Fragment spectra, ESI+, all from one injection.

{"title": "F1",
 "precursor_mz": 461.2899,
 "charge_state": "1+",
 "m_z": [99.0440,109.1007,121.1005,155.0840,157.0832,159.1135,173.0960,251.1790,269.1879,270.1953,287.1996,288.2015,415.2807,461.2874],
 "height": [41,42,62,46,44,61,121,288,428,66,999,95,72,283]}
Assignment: Unknown.

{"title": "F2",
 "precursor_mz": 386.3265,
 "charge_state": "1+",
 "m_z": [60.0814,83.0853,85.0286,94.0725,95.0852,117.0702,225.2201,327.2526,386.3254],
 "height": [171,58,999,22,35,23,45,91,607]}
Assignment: Fragments are those of a acylcarnitine. Mass fits CAR 15:0, C22H43NO4, as [M+H]+.
Peak assignments: 60.0814: C3H10N+; 83.0853: C6H11+; 85.0286: C4H5O2+; 225.2201: C15H29O+; 327.2526: C19H35O4+ (loss of C3H9N); 386.3254: C22H44NO4+ (precursor)

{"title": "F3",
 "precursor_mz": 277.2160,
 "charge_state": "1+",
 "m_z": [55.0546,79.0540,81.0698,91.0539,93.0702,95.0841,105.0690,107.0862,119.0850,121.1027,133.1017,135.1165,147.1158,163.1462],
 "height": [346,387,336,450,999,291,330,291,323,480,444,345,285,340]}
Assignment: The ion is C18H29O2+. Class: Fatty Acyls.
Peak assignments: 55.0546: C4H7+; 79.0540: C6H7+; 81.0698: C6H9+; 91.0539: C7H7+; 93.0702: C7H9+; 105.0690: C8H9+; 107.0862: C8H11+; 119.0850: C9H11+; 133.1017: C10H13+; 135.1165: C10H15+; 147.1158: C11H15+

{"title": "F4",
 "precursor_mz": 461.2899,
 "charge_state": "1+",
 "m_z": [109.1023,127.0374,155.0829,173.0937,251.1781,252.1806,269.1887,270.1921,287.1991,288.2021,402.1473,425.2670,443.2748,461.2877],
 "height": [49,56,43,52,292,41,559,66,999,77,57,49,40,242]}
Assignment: Ion C27H41O6+, likely [M+H]+ of C27H40O6; structure open. Class: Steroids and steroid derivatives.
Peak assignments: 251.1781: C19H23+; 269.1887: C19H25O+; 287.1991: C19H27O2+; 425.2670: C27H37O4+ (loss of 2 H2O); 461.2877: C27H41O6+ (precursor)

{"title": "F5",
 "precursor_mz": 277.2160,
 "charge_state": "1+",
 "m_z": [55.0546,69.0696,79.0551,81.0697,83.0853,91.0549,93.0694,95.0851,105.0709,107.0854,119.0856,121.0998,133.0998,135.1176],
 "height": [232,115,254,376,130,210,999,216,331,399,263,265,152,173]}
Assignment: The ion is C18H29O2+.
Peak assignments: 55.0546: C4H7+; 69.0696: C5H9+; 81.0697: C6H9+; 83.0853: C6H11+; 91.0549: C7H7+; 93.0694: C7H9+; 95.0851: C7H11+; 107.0854: C8H11+; 119.0856: C9H11+

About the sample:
Sample origin: Homo sapiens
MS platform: 6545 Q-TOF LC/MS
Data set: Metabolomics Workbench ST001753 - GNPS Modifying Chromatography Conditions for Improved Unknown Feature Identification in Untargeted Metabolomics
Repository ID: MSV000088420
